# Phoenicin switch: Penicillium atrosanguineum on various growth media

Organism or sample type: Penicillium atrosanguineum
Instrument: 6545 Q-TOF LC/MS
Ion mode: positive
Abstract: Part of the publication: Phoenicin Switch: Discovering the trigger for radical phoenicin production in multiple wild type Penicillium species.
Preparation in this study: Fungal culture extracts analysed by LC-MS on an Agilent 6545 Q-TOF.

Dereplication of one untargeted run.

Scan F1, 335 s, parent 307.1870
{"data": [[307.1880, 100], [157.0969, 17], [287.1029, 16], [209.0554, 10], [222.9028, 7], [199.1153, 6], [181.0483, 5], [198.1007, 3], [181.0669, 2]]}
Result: Unassigned.

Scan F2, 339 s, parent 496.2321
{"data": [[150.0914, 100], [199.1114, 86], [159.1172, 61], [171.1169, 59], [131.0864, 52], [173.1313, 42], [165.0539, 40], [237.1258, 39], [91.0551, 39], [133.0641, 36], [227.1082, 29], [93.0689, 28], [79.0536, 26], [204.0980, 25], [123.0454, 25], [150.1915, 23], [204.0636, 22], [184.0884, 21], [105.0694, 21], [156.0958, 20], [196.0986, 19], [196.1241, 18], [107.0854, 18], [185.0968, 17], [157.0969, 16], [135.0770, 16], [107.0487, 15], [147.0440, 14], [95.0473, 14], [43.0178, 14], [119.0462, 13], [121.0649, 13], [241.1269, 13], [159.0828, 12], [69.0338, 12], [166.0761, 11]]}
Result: Assigned ions: 199.1114 C14H15O+, 159.1172 C12H15+, 150.0914 C9H12NO+. The ion is C28H34NO7+. Confidence 0.91.

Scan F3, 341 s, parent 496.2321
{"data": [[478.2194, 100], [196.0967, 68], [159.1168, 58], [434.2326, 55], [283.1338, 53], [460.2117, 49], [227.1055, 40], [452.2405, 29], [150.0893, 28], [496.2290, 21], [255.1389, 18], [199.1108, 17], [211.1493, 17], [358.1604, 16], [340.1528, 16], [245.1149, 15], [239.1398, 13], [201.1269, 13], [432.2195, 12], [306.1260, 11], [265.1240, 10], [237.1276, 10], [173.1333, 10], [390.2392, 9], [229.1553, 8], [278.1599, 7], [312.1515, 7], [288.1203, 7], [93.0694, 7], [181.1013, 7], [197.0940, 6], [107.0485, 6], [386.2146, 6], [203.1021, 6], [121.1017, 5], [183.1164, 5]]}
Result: The ion is C28H34NO7+. Confidence 0.92.

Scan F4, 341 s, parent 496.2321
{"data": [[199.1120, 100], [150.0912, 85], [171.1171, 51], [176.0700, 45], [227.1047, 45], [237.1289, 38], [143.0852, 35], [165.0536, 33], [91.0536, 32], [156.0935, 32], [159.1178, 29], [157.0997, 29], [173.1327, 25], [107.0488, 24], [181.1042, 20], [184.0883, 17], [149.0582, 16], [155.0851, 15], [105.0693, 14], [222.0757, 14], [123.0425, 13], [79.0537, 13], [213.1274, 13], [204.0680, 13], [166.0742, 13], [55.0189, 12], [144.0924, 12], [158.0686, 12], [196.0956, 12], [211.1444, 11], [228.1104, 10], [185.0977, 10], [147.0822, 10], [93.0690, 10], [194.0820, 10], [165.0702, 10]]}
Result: The ion is C28H34NO7+. Confidence 0.91.

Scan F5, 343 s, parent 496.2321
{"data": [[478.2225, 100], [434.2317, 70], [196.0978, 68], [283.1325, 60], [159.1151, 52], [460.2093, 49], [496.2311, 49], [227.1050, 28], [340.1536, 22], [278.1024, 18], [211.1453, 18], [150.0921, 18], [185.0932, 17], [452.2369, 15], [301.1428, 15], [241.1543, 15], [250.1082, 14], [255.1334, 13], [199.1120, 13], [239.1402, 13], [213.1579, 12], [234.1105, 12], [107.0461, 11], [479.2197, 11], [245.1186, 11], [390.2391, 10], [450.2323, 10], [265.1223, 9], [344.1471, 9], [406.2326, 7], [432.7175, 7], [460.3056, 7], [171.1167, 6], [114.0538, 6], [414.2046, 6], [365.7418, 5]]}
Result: The ion is C28H34NO7+. Confidence 0.92.
